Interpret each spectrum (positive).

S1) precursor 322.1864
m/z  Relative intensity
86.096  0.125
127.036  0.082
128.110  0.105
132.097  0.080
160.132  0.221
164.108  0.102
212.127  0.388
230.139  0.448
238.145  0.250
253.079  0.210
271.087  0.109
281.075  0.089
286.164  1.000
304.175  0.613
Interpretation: Likely formula C14H27NO7 ([M+H]+, ion C14H28NO7+). Class: Carboxylic acids and derivatives. (p = 0.94). RT = 5.7 min.
Structure candidates for C14H27NO7 [M+H]+, most likely first: 0.10 CCOC(=O)C(CC(C)C)NCC(=O)C(O)C(O)C(O)CO (in silico); 0.90 not listed
Annotated peaks: 304.175 = C14H26NO6+ loss of H2O; 286.164 = C14H24NO5+ loss of 2 H2O; 238.145 = C13H20NO3+ loss of CH8O4; 230.139 = C11H20NO4+ loss of C3H8O3; 212.127 = C11H18NO3+; 164.108 = C10H14NO+; 86.096 = C5H12N+

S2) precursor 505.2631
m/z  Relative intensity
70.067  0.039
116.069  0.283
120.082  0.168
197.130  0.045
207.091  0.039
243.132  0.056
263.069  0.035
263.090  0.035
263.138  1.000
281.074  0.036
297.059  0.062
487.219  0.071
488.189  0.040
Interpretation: Likely formula C25H36N4O7 ([M+H]+, ion C25H37N4O7+). (p = 0.91). RT = 5.8 min.
Annotated peaks: 263.138 = C14H19N2O3+; 243.132 = C6H19N4O6+; 197.130 = C10H17N2O2+; 120.082 = C8H10N+

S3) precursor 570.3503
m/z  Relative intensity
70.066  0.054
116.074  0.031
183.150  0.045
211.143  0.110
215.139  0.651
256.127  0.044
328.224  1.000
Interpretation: Likely formula C27H47N5O8 ([M+H]+, ion C27H48N5O8+). (p = 0.97). RT = 5.8 min.
Annotated peaks: 328.224 = C16H30N3O4+; 256.127 = C6H18N5O6+; 183.150 = C10H19N2O+; 70.066 = C4H8N+

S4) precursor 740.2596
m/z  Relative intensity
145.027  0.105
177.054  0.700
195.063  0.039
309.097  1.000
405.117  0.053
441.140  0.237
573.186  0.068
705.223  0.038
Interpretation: Likely formula C30H42O20 ([M+NH4]+, ion C30H46NO20+). Class: Cinnamic acids and derivatives. (p = 0.99). RT = 5.9 min.
Structure candidates for C30H42O20 [M+NH4]+, most likely first: 0.14 COc1cc(C=CC(=O)OCC2OC(OC3C(OC4OCC(O)C(O)C4O)COC(OC(CO)C(O)C(O)C=O)C3O)C(O)C2O)ccc1O; 0.13 COc1cc(C=CC(=O)OCC2OC(OC3C(O)COC(OC4COC(O)C(O)C4O)C3O)C(OC3OCC(O)C(O)C3O)C2O)ccc1O; 0.07 COc1cc(C=CC(=O)OCC2OC(OC3C(O)COC(OC4COC(OC5COC(O)C(O)C5O)C(O)C4O)C3O)C(O)C2O)ccc1O; 0.03 COc1cc(C=CC(=O)OCC2OC(OC3C(OC4OCC(OC5OCC(O)C(O)C5O)C(O)C4O)COC(O)C3O)C(O)C2O)ccc1O; 0.63 not listed
Annotated peaks: 441.140 = C20H25O11+; 309.097 = C15H17O7+; 177.054 = C10H9O3+

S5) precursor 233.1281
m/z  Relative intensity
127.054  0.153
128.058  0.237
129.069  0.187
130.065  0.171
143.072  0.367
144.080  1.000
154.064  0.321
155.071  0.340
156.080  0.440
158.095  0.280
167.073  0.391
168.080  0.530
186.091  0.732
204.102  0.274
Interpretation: Likely formula C13H16N2O2 ([M+H]+, ion C13H17N2O2+). (p = 1.00). RT = 5.9 min.
Annotated peaks: 204.102 = C12H14NO2+ loss of CH3N; 186.091 = C12H12NO+ loss of CH5NO; 167.073 = C12H9N+•; 156.080 = C11H10N+ loss of C2H7NO2; 144.080 = C10H10N+ loss of C3H7NO2; 130.065 = C9H8N+; 127.054 = C10H7+

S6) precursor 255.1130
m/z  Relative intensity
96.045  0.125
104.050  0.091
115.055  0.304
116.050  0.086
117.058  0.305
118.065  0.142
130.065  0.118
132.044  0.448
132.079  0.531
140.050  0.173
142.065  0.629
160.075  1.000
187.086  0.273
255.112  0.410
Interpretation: Ion formula C15H15N2O2+; adduct and structure open. Class: Pyrrolidines. (p = 1.00). RT = 5.9 min.
Annotated peaks: 255.112 = C15H15N2O2+ (precursor); 160.075 = C10H10NO+ loss of C5H5NO; 142.065 = C10H8N+; 140.050 = C10H6N+; 132.044 = C8H6NO+; 130.065 = C9H8N+; 118.065 = C8H8N+; 117.058 = C8H7N+•; 116.050 = C8H6N+; 115.055 = C9H7+; 104.050 = C7H6N+; 96.045 = C5H6NO+

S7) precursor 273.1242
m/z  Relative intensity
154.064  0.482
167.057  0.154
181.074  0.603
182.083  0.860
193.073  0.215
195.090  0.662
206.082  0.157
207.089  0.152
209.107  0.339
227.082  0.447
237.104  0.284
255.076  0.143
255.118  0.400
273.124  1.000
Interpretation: Likely formula C15H16N2O3 ([M+H]+, ion C15H17N2O3+). (p = 0.95). RT = 5.9 min.
Structure candidates for C15H16N2O3 [M+H]+, most likely first: 0.19 4-(9H-Pyrido[3,4-b]indol-1-yl)-1,2,4-butanetriol, OCC(O)CC(O)c1nccc2c1[nH]c1ccccc12; 0.12 OCC(O)C(O)Cc1nccc2c1[nH]c1ccccc12 (in silico); 0.69 not listed
Annotated peaks: 273.124 = C15H17N2O3+ (precursor); 237.104 = C15H13N2O+ loss of 2 H2O; 227.082 = C13H11N2O2+ loss of C2H6O; 209.107 = C14H13N2+ loss of CH2O2 + H2O; 207.089 = C11H13NO3+•; 206.082 = C11H12NO3+ loss of C4H5N; 195.090 = C10H13NO3+•; 193.073 = C10H11NO3+•; 182.083 = C12H10N2+•; 181.074 = C9H11NO3+•; 154.064 = C8H10O3+•

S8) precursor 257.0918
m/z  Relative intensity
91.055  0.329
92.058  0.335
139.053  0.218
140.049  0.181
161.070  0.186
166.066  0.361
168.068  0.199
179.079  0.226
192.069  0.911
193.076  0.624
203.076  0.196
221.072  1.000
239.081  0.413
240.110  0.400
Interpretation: Ion C14H13N2O3+; neutral C14H12N2O3, RDBE 10; structure open. RT = 5.9 min.
Annotated peaks: 239.081 = C14H11N2O2+ loss of H2O; 221.072 = C14H9N2O+ loss of 2 H2O; 193.076 = C13H9N2+ loss of CH2O2 + H2O; 192.069 = C13H8N2+•; 168.068 = C11H8N2+•; 166.066 = C12H8N+ loss of C2H5NO3; 140.049 = C10H6N+; 91.055 = C7H7+

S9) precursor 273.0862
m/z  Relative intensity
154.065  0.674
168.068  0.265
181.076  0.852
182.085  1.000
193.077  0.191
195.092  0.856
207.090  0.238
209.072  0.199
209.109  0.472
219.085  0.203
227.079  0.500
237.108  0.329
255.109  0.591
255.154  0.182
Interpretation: Likely formula C14H12N2O4 ([M+H]+, ion C14H13N2O4+). (p = 0.91). RT = 5.9 min.
Structure candidates for C14H12N2O4 [M+H]+, most likely first: 0.18 Nc1ccc(-c2ccc(N)c(C(=O)O)c2)cc1C(=O)O; 0.04 dichotomine B, O=C(O)c1cc2c([nH]c3ccccc32)c(C(O)CO)n1; 0.78 not listed
Annotated peaks: 209.072 = C13H9N2O+ loss of CH2O2 + H2O; 195.092 = C13H11N2+ loss of CH2O4; 193.077 = C13H9N2+ loss of CH4O4; 182.085 = C12H10N2+•; 181.076 = C12H9N2+ loss of C2H4O4; 168.068 = C11H8N2+•; 154.065 = C11H8N+

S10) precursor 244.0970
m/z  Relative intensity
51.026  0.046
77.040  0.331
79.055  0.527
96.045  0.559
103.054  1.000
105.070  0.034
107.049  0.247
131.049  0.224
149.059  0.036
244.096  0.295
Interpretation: Likely formula C14H13NO3 ([M+H]+, ion C14H14NO3+). (p = 0.87). RT = 5.9 min.
Annotated peaks: 244.096 = C14H14NO3+ (precursor); 131.049 = C9H7O+; 107.049 = C7H7O+; 103.054 = C8H7+; 96.045 = C5H6NO+; 79.055 = C6H7+; 77.040 = C6H5+

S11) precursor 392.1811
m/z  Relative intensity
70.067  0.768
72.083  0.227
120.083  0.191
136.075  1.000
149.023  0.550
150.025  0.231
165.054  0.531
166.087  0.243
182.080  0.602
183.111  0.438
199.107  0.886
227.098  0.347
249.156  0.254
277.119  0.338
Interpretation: Ion formula C19H26N3O6+; adduct and structure open. (p = 0.91). RT = 6.0 min.
Annotated peaks: 277.119 = C14H17N2O4+; 199.107 = C9H15N2O3+; 182.080 = C9H12NO3+; 166.087 = C9H12NO2+; 165.054 = C9H9O3+; 149.023 = C8H5O3+; 136.075 = C8H10NO+

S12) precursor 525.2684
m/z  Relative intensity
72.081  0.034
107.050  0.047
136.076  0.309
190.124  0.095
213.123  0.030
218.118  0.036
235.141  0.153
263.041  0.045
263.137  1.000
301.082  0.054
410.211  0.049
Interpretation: Ion formula C28H37N4O6+; adduct and structure open. Class: Carboxylic acids and derivatives. (p = 1.00). RT = 6.0 min.
Annotated peaks: 410.211 = C23H28N3O4+; 301.082 = C15H13N2O5+; 263.137 = C9H19N4O5+; 263.041 = C10H7N4O5+; 235.141 = C8H19N4O4+; 190.124 = C12H16NO+; 136.076 = C8H10NO+; 107.050 = C7H7O+

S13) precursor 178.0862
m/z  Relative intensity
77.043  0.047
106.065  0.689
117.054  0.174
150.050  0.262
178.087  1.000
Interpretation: Likely formula C10H11NO2 ([M+H]+, ion C10H12NO2+). (p = 0.92). RT = 6.1 min.
Structure candidates for C10H11NO2 [M+H]+, most likely first: 0.29 1,2,3,4-tetrahydroquinoline-6-carboxylic acid, O=C(O)c1ccc2c(c1)CCCN2; 0.04 1,2,3,4-tetrahydroquinoline-5-carboxylic acid, O=C(O)c1cccc2c1CCCN2; 0.03 3-phenyl-1,3-oxazinan-2-one, O=C1OCCCN1c1ccccc1; 0.64 not listed
Annotated peaks: 178.087 = C10H12NO2+ (precursor); 106.065 = C7H8N+ loss of C3H4O2

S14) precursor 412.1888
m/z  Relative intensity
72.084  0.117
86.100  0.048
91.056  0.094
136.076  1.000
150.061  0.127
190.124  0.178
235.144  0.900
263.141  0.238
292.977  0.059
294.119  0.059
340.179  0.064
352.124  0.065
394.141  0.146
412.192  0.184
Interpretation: Likely formula C19H29N3O5S ([M+H]+, ion C19H30N3O5S+). (p = 0.95). RT = 6.1 min.
Structure candidates for C19H29N3O5S [M+H]+, most likely first: 0.45 Tyr-Val-Met, CSCCC(NC(=O)C(NC(=O)C(N)Cc1ccc(O)cc1)C(C)C)C(=O)O; 0.55 not listed
Annotated peaks: 412.192 = C19H30N3O5S+ (precursor); 352.124 = C17H22NO5S+ loss of C2H8N2; 294.119 = C15H20NO3S+; 235.144 = C13H19N2O2+; 190.124 = C12H16NO+; 136.076 = C8H10NO+

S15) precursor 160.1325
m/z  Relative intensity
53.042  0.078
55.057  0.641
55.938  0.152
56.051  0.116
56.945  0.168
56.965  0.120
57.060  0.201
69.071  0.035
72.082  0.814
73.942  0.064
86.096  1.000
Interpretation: Ion formula C8H18NO2+; adduct and structure open. Class: Carboxylic acids and derivatives. (p = 1.00). RT = 6.1 min.
Annotated peaks: 86.096 = C5H12N+ loss of C3H6O2; 72.082 = C4H10N+ loss of C4H8O2

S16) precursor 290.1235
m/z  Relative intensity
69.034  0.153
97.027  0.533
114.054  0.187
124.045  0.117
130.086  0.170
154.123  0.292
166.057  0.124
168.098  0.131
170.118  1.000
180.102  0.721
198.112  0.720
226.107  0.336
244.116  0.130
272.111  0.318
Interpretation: Likely formula C12H19NO7 ([M+H]+, ion C12H20NO7+). Class: Carboxylic acids and derivatives. (p = 0.92). RT = 6.2 min.
Annotated peaks: 226.107 = C11H16NO4+ loss of CH2O2 + H2O; 198.112 = C10H16NO3+ loss of C2H4O4; 180.102 = C10H14NO2+; 170.118 = C9H16NO2+; 154.123 = C9H16NO+; 130.086 = C6H12NO2+; 69.034 = C4H5O+

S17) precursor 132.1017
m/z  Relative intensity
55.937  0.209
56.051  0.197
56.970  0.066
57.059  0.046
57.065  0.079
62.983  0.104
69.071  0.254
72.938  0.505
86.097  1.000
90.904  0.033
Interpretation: Ion formula C6H14NO2+; adduct and structure open. Class: Carboxylic acids and derivatives. May be an in-source fragment. (p = 1.00). RT = 6.2 min.
Annotated peaks: 86.097 = C5H12N+ loss of CH2O2; 69.071 = C5H9+ loss of CH5NO2; 56.051 = C3H6N+ loss of C3H8O2

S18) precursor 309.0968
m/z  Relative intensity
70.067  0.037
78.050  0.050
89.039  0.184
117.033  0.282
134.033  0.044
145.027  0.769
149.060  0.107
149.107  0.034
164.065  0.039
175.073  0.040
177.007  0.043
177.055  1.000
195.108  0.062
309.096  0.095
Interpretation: Ion formula C15H17O7+; adduct and structure open. May be an in-source fragment. (p = 0.96). RT = 6.2 min.
Annotated peaks: 309.096 = C15H17O7+ (precursor); 177.055 = C10H9O3+; 149.060 = C9H9O2+; 117.033 = C8H5O+; 89.039 = C7H5+

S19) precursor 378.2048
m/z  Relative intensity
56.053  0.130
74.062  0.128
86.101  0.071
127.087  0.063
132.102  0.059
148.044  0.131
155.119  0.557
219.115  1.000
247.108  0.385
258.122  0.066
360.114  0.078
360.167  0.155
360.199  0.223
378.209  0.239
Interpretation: Likely formula C16H31N3O5S ([M+H]+, ion C16H32N3O5S+). (p = 0.94). RT = 6.2 min.
Annotated peaks: 378.209 = C16H32N3O5S+ (precursor); 219.115 = C9H19N2O2S+; 155.119 = C8H15N2O+; 148.044 = C5H10NO2S+; 132.102 = C6H14NO2+; 127.087 = C6H11N2O+

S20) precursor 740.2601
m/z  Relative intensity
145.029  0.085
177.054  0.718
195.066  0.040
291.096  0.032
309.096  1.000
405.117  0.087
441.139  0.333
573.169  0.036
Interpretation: Likely formula C30H42O20 ([M+NH4]+, ion C30H46NO20+). Class: Cinnamic acids and derivatives. (p = 0.99). RT = 6.2 min.
Structure candidates for C30H42O20 [M+NH4]+, most likely first: 0.14 COc1cc(C=CC(=O)OCC2OC(OC3C(OC4OCC(O)C(O)C4O)COC(OC(CO)C(O)C(O)C=O)C3O)C(O)C2O)ccc1O; 0.13 COc1cc(C=CC(=O)OCC2OC(OC3C(O)COC(OC4COC(O)C(O)C4O)C3O)C(OC3OCC(O)C(O)C3O)C2O)ccc1O; 0.07 COc1cc(C=CC(=O)OCC2OC(OC3C(O)COC(OC4COC(OC5COC(O)C(O)C5O)C(O)C4O)C3O)C(O)C2O)ccc1O; 0.03 COc1cc(C=CC(=O)OCC2OC(OC3C(OC4OCC(OC5OCC(O)C(O)C5O)C(O)C4O)COC(O)C3O)C(O)C2O)ccc1O; 0.63 not listed
Annotated peaks: 441.139 = C20H25O11+; 309.096 = C15H17O7+; 177.054 = C10H9O3+; 145.029 = C9H5O2+

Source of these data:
Source given for the study: vinegar
Mass spectrometer: Agilent 5977B,  TripleTOF5600
Run details: material: commercial vinegar
Title: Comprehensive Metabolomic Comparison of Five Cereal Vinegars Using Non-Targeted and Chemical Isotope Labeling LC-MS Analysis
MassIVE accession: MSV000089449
